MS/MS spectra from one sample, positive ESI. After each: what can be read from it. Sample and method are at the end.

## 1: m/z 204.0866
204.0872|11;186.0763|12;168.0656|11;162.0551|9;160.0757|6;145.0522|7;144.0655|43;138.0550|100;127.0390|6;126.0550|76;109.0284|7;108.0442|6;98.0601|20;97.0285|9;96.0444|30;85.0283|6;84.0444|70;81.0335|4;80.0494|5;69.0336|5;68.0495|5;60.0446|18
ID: Level 2: N-acetylglucosamine | C8H15NO6 | [M+H-H2O]+ | CC(O)=NC1C(O)OC(CO)C(O)C1O The isomer N-Acetyl-D-Mannosamine (CC(=O)NC(C=O)C(O)C(O)C(O)CO) fits about as well. Compound class: Organic oxygen compounds / Organooxygen compounds. RT = 3.6 min.
Peak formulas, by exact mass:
m/z 204.0872 precursor
m/z 186.0763 C8H12NO4+ (H2O lost)
m/z 168.0656 C8H10NO3+ (2 H2O lost)
m/z 144.0655 C6H10NO3+ (C2H4O2 lost)
m/z 138.0550 C7H8NO2+ (CH6O3 lost)
m/z 127.0390 C6H7O3+ (C2H7NO2 lost)
m/z 126.0550 C6H8NO2+ (C2H6O3 lost)
m/z 109.0284 C6H5O2+ (C2H9NO3 lost)
m/z 108.0442 C6H6NO+ (C2H8O4 lost)
m/z 98.0601 C5H8NO+
m/z 97.0285 C5H5O2+
m/z 96.0444 C5H6NO+
m/z 85.0283 C4H5O2+
m/z 84.0444 C4H6NO+
m/z 81.0335 C5H5O+
m/z 80.0494 C5H6N+
m/z 69.0336 C4H5O+
m/z 68.0495 C4H6N+
m/z 60.0446 C2H6NO+

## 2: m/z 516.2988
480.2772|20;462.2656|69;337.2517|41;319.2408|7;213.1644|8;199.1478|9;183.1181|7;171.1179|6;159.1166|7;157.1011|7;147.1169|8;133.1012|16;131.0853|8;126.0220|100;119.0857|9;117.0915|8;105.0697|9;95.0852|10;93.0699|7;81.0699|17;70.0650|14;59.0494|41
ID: Formula C26H45NO7S, ion [M+H]+. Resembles Taurocholic acid (CC(CCC(=O)NCCS(=O)(=O)O)C1CCC2C3C(O)CC4CC(O)CCC4(C)C3CC(O)C12C) but not peak for peak; possibly an isomer. Class: Steroids and steroid derivatives. RT = 3.6 min.
Peak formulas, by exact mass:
m/z 480.2772 C26H42NO5S+ (2 H2O lost)
m/z 337.2517 C24H33O+
m/z 213.1644 C16H21+
m/z 199.1478 C15H19+
m/z 159.1166 C12H15+
m/z 157.1011 C12H13+
m/z 147.1169 C11H15+
m/z 133.1012 C10H13+
m/z 131.0853 C10H11+
m/z 126.0220 C2H8NO3S+
m/z 119.0857 C9H11+
m/z 105.0697 C8H9+
m/z 95.0852 C7H11+
m/z 93.0699 C7H9+
m/z 81.0699 C6H9+

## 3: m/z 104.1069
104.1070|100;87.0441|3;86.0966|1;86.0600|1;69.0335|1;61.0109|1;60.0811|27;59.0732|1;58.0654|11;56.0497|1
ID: The ion is C5H14NO+. Likely class: Organonitrogen compounds. May be an in-source fragment. Estimated probability 1.00. RT = 3.6 min.
Peak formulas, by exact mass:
m/z 104.1070 precursor
m/z 86.0966 C5H12N+ (H2O lost)
m/z 60.0811 C3H10N+ (C2H4O lost)
m/z 58.0654 C3H8N+ (C2H6O lost)

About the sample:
Sample origin: Mus musculus
Mass spectrometer: Q Exactive
Study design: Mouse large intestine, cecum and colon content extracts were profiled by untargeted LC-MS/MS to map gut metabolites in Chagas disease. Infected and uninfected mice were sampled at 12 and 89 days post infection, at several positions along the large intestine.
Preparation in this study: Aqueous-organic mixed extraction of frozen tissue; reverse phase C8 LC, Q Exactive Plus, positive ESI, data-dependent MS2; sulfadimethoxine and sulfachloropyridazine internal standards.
Run details: treatment: Trypanosoma cruzi infection; time: 89 days post infection; material: colon contents; method: reverse phase C8, positive ESI, Q Exactive Plus, ddMS2
Project: Mice GIMap Large-Intestine Positive
MassIVE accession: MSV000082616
